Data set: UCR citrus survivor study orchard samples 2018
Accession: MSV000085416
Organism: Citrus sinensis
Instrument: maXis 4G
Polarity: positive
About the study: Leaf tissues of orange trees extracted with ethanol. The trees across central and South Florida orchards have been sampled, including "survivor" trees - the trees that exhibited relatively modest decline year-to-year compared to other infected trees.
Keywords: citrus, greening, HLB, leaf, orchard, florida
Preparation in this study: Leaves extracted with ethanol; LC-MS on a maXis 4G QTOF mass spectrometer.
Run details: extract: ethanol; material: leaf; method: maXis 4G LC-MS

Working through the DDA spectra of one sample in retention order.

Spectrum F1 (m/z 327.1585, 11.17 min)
155.086 31 (C12H11+) | 183.080 28 (C13H11O+) | 239.070 138 (C15H11O3+ (C5H12O lost)) | 241.048 71 (C14H9O4+ (C6H14 lost)) | 255.065 45 (C15H11O4+ (C5H12 lost)) | 259.097 39 | 271.096 174 (C16H15O4+ (C4H8 lost)) | 285.111 131 (C17H17O4+ (C3H6 lost)) | 297.112 110 (C18H17O4+ (C2H6 lost)) | 327.159 1000 (C20H23O4+ precursor)
Assignment: Likely formula C20H22O4 ([M+H]+, ion C20H23O4+).
Candidates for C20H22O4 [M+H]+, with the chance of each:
  0.29 Dentatin, C=CC(C)(C)c1c2c(c(OC)c3ccc(=O)oc13)C=CC(C)(C)O2
  0.17 C=CC(C)(C)c1c(OC)c2c(c3ccc(=O)oc13)OC(C)(C)C=C2
  0.54 not listed

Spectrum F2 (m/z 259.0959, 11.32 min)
189.054 60 (C11H9O3+ (C4H6O lost)) | 201.054 39 (C12H9O3+ (C3H6O lost)) | 205.048 54 (C11H9O4+ (C4H6 lost)) | 217.049 56 (C12H9O4+ (C3H6 lost)) | 217.086 22 | 227.070 60 (C14H11O3+ (CH4O lost)) | 229.048 150 (C13H9O4+ (C2H6 lost)) | 243.064 45 (C14H11O4+ (CH4 lost)) | 244.071 45 (C14H12O4+•) | 259.096 1000 (C15H15O4+ precursor)
Assignment: Composition C15H15O4+; not identified further. Likely class: Coumarins and derivatives.

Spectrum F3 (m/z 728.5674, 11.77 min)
264.268 116 (C18H34N+) | 276.268 1000 (C19H34N+) | 277.271 245 | 294.277 117 (C19H36NO+) | 530.494 277 | 531.499 117 | 548.504 555 | 549.507 279 | 710.556 753 (C41H76NO8+ (H2O lost)) | 711.562 373
Assignment: Lipid HexCer 35:2;O3 (C41H77NO9, [M+H]+); chains and positions are not fixed.

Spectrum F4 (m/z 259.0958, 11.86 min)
161.060 21 (C10H9O2+ (C5H6O2 lost)) | 189.053 50 (C11H9O3+ (C4H6O lost)) | 201.053 24 (C12H9O3+ (C3H6O lost)) | 205.049 67 (C11H9O4+ (C4H6 lost)) | 217.050 42 | 227.069 53 (C14H11O3+ (CH4O lost)) | 229.048 142 (C13H9O4+ (C2H6 lost)) | 243.064 39 (C14H11O4+ (CH4 lost)) | 244.072 35 (C14H12O4+•) | 259.096 1000 (C15H15O4+ precursor)
Assignment: Likely formula C15H14O4 ([M+H]+, ion C15H15O4+). Likely class: Coumarins and derivatives.
Candidates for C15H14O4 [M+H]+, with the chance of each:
  0.24 Xanthoxyletin, COc1c2c(cc3oc(=O)ccc13)OC(C)(C)C=C2
  0.07 5-Methoxyseselin, COc1cc2c(c3oc(=O)ccc13)C=CC(C)(C)O2
  0.69 not listed

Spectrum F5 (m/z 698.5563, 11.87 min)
250.252 85 (C17H32N+) | 262.252 1000 (C18H32N+) | 263.255 264 | 280.262 156 (C18H34NO+) | 500.483 63 | 518.493 473 (C34H64NO2+) | 519.497 156 | 680.546 455 (C40H74NO7+ (H2O lost)) | 681.549 227 | 682.549 61
Assignment: Likely formula C40H75NO8 ([M+H]+, ion C40H76NO8+). Likely class: Sphingolipids.

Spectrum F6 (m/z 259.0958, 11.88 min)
189.054 49 (C11H9O3+ (C4H6O lost)) | 201.054 47 (C12H9O3+ (C3H6O lost)) | 205.049 56 (C11H9O4+ (C4H6 lost)) | 217.049 60 (C12H9O4+ (C3H6 lost)) | 227.070 74 (C14H11O3+ (CH4O lost)) | 229.048 134 (C13H9O4+ (C2H6 lost)) | 230.052 32 | 243.062 27 | 244.073 37 (C14H12O4+•) | 259.096 1000 (C15H15O4+ precursor)
Assignment: Likely formula C15H14O4 ([M+H]+, ion C15H15O4+). Likely class: Coumarins and derivatives.
Candidates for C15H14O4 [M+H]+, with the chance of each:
  0.24 Xanthoxyletin, COc1c2c(cc3oc(=O)ccc13)OC(C)(C)C=C2
  0.07 5-Methoxyseselin, COc1cc2c(c3oc(=O)ccc13)C=CC(C)(C)O2
  0.69 not listed

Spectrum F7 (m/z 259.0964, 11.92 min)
189.054 61 (C11H9O3+ (C4H6O lost)) | 201.054 39 (C12H9O3+ (C3H6O lost)) | 205.051 80 | 213.054 47 (C13H9O3+ (C2H6O lost)) | 217.048 82 (C12H9O4+ (C3H6 lost)) | 227.070 115 (C14H11O3+ (CH4O lost)) | 229.049 336 (C13H9O4+ (C2H6 lost)) | 243.065 37 | 244.072 35 (C14H12O4+•) | 259.096 1000 (C15H15O4+ precursor)
Assignment: Likely formula C15H14O4 ([M+H]+, ion C15H15O4+). Likely class: Coumarins and derivatives.
Candidates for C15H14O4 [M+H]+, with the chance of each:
  0.24 Xanthoxyletin, COc1c2c(cc3oc(=O)ccc13)OC(C)(C)C=C2
  0.07 5-Methoxyseselin, COc1cc2c(c3oc(=O)ccc13)C=CC(C)(C)O2
  0.69 not listed

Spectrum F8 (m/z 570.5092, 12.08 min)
262.250 204 (C18H32N+) | 263.256 60 | 280.262 192 (C18H34NO+) | 298.273 136 (C18H36NO2+) | 345.240 89 | 534.489 161 | 552.498 772 (C34H66NO4+ (H2O lost)) | 553.504 341 | 554.503 64 | 570.509 1000 (C34H68NO5+ precursor)
Assignment: Likely formula C34H67NO5 ([M+H]+, ion C34H68NO5+). Likely class: Sphingolipids.

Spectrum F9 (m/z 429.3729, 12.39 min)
149.096 43 (C10H13O+) | 163.111 66 (C11H15O+) | 165.091 394 (C10H13O2+) | 166.094 31 | 177.090 40 (C11H13O2+) | 191.106 56 (C12H15O2+) | 205.123 71 | 219.138 31 (C14H19O2+) | 233.151 21 | 429.373 1000 (C29H49O2+ precursor)
Assignment: Composition C29H49O2+; not identified further. Likely class: Prenol lipids.
Candidates, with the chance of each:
  0.12 Cc1c(C)c2c(c(C)c1O)C=CC(C)(CCCC(C)CCCC(C)CCCC(C)C)O2 as [M+H]+
  0.09 Tocopherylquinone, CC1=C(C)C(=O)C(CCC(C)(O)CCCC(C)CCCC(C)CCCC(C)C)=C(C)C1=O as [M+H-H2O]+
  0.04 Cc1c(C)c2c(c(C)c1O)CCC(C)(CCCC(C)CCCC(C)CCCC(C)(C)O)O2 as [M+H-H2O]+
  0.03 13-hydroxy-alpha-tocopherol, Cc1c(C)c2c(c(C)c1O)CCC(C)(CCCC(C)CCCC(C)CCCC(C)CO)O2 as [M+H-H2O]+
  0.72 not listed

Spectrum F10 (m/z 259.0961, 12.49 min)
189.054 62 (C11H9O3+ (C4H6O lost)) | 201.054 57 (C12H9O3+ (C3H6O lost)) | 205.048 91 (C11H9O4+ (C4H6 lost)) | 213.055 36 (C13H9O3+ (C2H6O lost)) | 217.049 83 (C12H9O4+ (C3H6 lost)) | 227.070 109 (C14H11O3+ (CH4O lost)) | 229.049 253 (C13H9O4+ (C2H6 lost)) | 243.065 58 (C14H11O4+ (CH4 lost)) | 244.072 44 (C14H12O4+•) | 259.096 1000 (C15H15O4+ precursor)
Assignment: Composition C15H15O4+; not identified further. Likely class: Coumarins and derivatives.

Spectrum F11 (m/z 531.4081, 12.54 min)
85.100 164 (C6H13+) | 97.100 121 (C7H13+) | 105.000 788 (C3H5O2S+) | 111.116 136 (C8H15+) | 123.011 251 (C3H7O3S+) | 262.253 124 | 273.188 237 (C15H29O2S+) | 291.197 226 (C15H31O3S+) | 345.209 474 (C18H33O4S+) | 531.409 1000 (C30H59O5S+ precursor)
Assignment: C30H58O5S, [M+H]+, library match (level 2). SMILES CCCCCCCCCCCCOC(=O)CCSCCC(=O)OCCCCCCC(O)CCCCC Chain isomers are possible. Belongs to Carboxylic acids and derivatives.

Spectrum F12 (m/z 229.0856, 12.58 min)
131.048 22 (C9H7O+ (C5H6O2 lost)) | 147.042 18 | 159.044 29 (C10H7O2+ (C4H6O lost)) | 175.038 108 (C10H7O3+ (C4H6 lost)) | 176.041 22 | 187.038 56 (C11H7O3+ (C3H6 lost)) | 211.074 15 (C14H11O2+ (H2O lost)) | 213.055 51 (C13H9O3+ (CH4 lost)) | 214.061 41 (C13H10O3+•) | 229.086 1000 (C14H13O3+ precursor)
Assignment: Composition C14H13O3+; not identified further. Likely class: Coumarins and derivatives.

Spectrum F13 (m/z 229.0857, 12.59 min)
131.049 26 (C9H7O+ (C5H6O2 lost)) | 147.043 19 (C9H7O2+ (C5H6O lost)) | 159.044 42 (C10H7O2+ (C4H6O lost)) | 175.038 126 (C10H7O3+ (C4H6 lost)) | 187.038 71 (C11H7O3+ (C3H6 lost)) | 187.077 18 | 211.076 22 | 213.053 67 (C13H9O3+ (CH4 lost)) | 214.061 43 (C13H10O3+•) | 229.086 1000 (C14H13O3+ precursor)
Assignment: Composition C14H13O3+; not identified further.

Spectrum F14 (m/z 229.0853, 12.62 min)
159.043 34 (C10H7O2+ (C4H6O lost)) | 175.038 116 (C10H7O3+ (C4H6 lost)) | 176.042 19 | 185.059 21 (C12H9O2+ (C2H4O lost)) | 187.038 47 (C11H7O3+ (C3H6 lost)) | 187.074 17 (C12H11O2+ (C2H2O lost)) | 201.055 17 | 213.055 59 (C13H9O3+ (CH4 lost)) | 214.062 36 (C13H10O3+•) | 229.086 1000 (C14H13O3+ precursor)
Assignment: Composition C14H13O3+; not identified further. Likely class: Coumarins and derivatives.

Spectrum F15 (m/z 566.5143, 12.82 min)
276.268 818 (C19H34N+) | 277.270 225 | 282.279 370 (C18H36NO+) | 294.278 110 (C19H36NO+) | 310.310 341 (C20H40NO+) | 368.315 105 (C22H42NO3+) | 530.492 356 (C35H64NO2+ (2 H2O lost)) | 531.499 146 (C35H65NO2+•) | 548.504 1000 (C35H66NO3+ (H2O lost)) | 549.506 392
Assignment: Likely formula C35H67NO4 ([M+H]+, ion C35H68NO4+).

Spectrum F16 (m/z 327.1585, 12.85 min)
183.078 33 | 213.055 35 | 239.069 145 (C15H11O3+ (C5H12O lost)) | 241.050 67 | 255.063 39 (C15H11O4+ (C5H12 lost)) | 259.096 45 (C15H15O4+ (C5H8 lost)) | 271.096 165 (C16H15O4+ (C4H8 lost)) | 285.112 77 (C17H17O4+ (C3H6 lost)) | 297.112 118 (C18H17O4+ (C2H6 lost)) | 327.159 1000 (C20H23O4+ precursor)
Assignment: Likely formula C20H22O4 ([M+H]+, ion C20H23O4+).
Candidates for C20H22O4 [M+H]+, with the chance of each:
  0.29 Dentatin, C=CC(C)(C)c1c2c(c(OC)c3ccc(=O)oc13)C=CC(C)(C)O2
  0.17 C=CC(C)(C)c1c(OC)c2c(c3ccc(=O)oc13)OC(C)(C)C=C2
  0.54 not listed

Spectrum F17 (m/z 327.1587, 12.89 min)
211.075 37 (C14H11O2+) | 213.054 38 (C13H9O3+) | 239.071 129 | 241.049 83 (C14H9O4+ (C6H14 lost)) | 255.066 49 | 259.095 61 (C15H15O4+ (C5H8 lost)) | 271.096 149 (C16H15O4+ (C4H8 lost)) | 285.114 80 | 297.112 113 (C18H17O4+ (C2H6 lost)) | 327.159 1000 (C20H23O4+ precursor)
Assignment: Likely formula C20H22O4 ([M+H]+, ion C20H23O4+).
Candidates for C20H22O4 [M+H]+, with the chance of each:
  0.15 Dentatin, C=CC(C)(C)c1c2c(c(OC)c3ccc(=O)oc13)C=CC(C)(C)O2
  0.15 C=CC(C)(C)c1c(OC)c2c(c3ccc(=O)oc13)OC(C)(C)C=C2
  0.70 not listed

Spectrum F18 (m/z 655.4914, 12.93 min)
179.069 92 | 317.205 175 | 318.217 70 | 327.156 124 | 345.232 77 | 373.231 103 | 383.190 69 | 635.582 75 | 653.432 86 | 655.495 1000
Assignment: Not annotated.

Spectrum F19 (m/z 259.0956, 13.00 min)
189.055 40 | 201.054 50 (C12H9O3+ (C3H6O lost)) | 205.050 52 (C11H9O4+ (C4H6 lost)) | 217.050 49 | 227.069 70 (C14H11O3+ (CH4O lost)) | 229.048 168 (C13H9O4+ (C2H6 lost)) | 230.053 19 | 243.064 42 (C14H11O4+ (CH4 lost)) | 244.073 33 (C14H12O4+•) | 259.096 1000 (C15H15O4+ precursor)
Assignment: Likely formula C15H14O4 ([M+H]+, ion C15H15O4+). Likely class: Coumarins and derivatives.
Candidates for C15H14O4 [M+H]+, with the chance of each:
  0.24 Xanthoxyletin, COc1c2c(cc3oc(=O)ccc13)OC(C)(C)C=C2
  0.07 5-Methoxyseselin, COc1cc2c(c3oc(=O)ccc13)C=CC(C)(C)O2
  0.69 not listed

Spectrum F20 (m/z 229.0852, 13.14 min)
147.045 16 | 159.043 44 (C10H7O2+ (C4H6O lost)) | 175.038 101 (C10H7O3+ (C4H6 lost)) | 176.042 17 | 187.038 41 (C11H7O3+ (C3H6 lost)) | 187.072 18 | 201.054 21 (C12H9O3+ (C2H4 lost)) | 213.053 77 (C13H9O3+ (CH4 lost)) | 214.061 31 (C13H10O3+•) | 229.085 1000 (C14H13O3+ precursor)
Assignment: Likely formula C14H12O3 ([M+H]+, ion C14H13O3+).
Candidates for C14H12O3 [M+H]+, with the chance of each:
  0.19 Seselin, CC1(C)C=Cc2c(ccc3ccc(=O)oc23)O1
  0.11 Xanthyletin, CC1(C)C=Cc2cc3ccc(=O)oc3cc2O1
  0.70 not listed
